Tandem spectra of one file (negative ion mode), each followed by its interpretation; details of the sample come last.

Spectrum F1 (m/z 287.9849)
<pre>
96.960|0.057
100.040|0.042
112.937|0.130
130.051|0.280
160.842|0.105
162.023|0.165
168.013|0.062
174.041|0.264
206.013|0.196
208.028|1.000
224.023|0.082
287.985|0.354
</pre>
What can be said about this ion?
Tentative composition C6H10NO8S2-. Retention 0.8 min. CE 30.
Assigned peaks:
m/z 287.985 C6H10NO8S2- precursor
m/z 224.023 C6H10NO6S- (O2S lost)
m/z 208.028 C6H10NO5S- (SO3 lost)
m/z 206.013 C6H8NO5S- (H2O3S lost)
m/z 174.041 C6H8NO5- (H2O3S2 lost)
m/z 162.023 C5H8NO3S- (CH2O5S lost)
m/z 130.051 C5H8NO3- (CH2O5S2 lost)
m/z 112.937 HO3S2- (C6H9NO5 lost)
m/z 100.040 C4H6NO2- (C2H4O6S2 lost)
m/z 96.960 HO4S- (C6H9NO4S lost)

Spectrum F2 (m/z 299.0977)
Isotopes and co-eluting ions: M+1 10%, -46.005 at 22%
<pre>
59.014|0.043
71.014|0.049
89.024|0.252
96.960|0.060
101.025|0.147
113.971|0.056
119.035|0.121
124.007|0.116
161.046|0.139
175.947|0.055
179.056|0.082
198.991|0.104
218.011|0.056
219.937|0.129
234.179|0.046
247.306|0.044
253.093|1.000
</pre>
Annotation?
The ion is C10H19O10-. Retention 0.9 min. CE 30.
Assigned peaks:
m/z 253.093 C9H17O8- (CH2O2 lost)
m/z 179.056 C6H11O6- (C4H8O4 lost)
m/z 161.046 C6H9O5- (C4H10O5 lost)
m/z 119.035 C4H7O4- (C6H12O6 lost)
m/z 101.025 C4H5O3- (C6H14O7 lost)
m/z 89.024 C3H5O3-
m/z 71.014 C3H3O2-
m/z 59.014 C2H3O2-

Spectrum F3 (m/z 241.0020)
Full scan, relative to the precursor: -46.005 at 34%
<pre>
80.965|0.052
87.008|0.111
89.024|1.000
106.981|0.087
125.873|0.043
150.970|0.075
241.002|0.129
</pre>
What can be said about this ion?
Formula only (level 4): ion C6H9O8S-; adduct uncertain. Retention 0.9 min. CE 30.
Assigned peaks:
m/z 241.002 C6H9O8S- precursor
m/z 150.970 C3H3O5S- (C3H6O3 lost)
m/z 106.981 C2H3O3S- (C4H6O5 lost)
m/z 89.024 C3H5O3- (C3H4O5S lost)
m/z 87.008 C3H3O3- (C3H6O5S lost)
m/z 80.965 HO3S- (C6H8O5 lost)

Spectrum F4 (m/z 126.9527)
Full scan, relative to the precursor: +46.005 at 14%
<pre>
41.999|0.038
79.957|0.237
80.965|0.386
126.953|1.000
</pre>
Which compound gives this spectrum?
Likely formula CH4O3S2 ([M-H]-, ion CH3O3S2-). Retention 0.9 min. CE 30.
Ranked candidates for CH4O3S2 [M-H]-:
sulfanylmethanesulfonic acid, O=S(=O)(O)CS 0.38
sulfosulfanylmethane, CSS(=O)(=O)O 0.37
something else 0.25
Assigned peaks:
m/z 126.953 CH3O3S2- precursor
m/z 80.965 HO3S- (CH2S lost)

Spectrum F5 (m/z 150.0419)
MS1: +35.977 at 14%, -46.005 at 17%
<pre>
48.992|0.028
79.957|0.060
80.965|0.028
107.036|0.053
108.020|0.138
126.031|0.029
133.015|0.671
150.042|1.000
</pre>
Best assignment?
The ion is C5H4N5O-. Retention 0.9 min. CE 30.
Assigned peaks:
m/z 150.042 C5H4N5O- precursor
m/z 108.020 C4H2N3O- (CH2N2 lost)
m/z 107.036 C4H3N4- (HNCO lost)

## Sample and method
Source: Mus musculus
Mass spectrometer: Thermo Orbitrap Exploris 120
Preparation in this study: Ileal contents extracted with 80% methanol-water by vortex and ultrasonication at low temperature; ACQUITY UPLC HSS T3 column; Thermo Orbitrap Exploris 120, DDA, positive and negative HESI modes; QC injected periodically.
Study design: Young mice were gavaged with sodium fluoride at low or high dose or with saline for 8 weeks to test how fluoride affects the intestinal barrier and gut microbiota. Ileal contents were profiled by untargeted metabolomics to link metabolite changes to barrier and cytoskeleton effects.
Treatment: sodium fluoride (gavage)
Strain: C57BL/6J
Time: 8 weeks
Extract: 80% methanol-water
Dose: 24 mg/kg
Material: ileal contents
Project: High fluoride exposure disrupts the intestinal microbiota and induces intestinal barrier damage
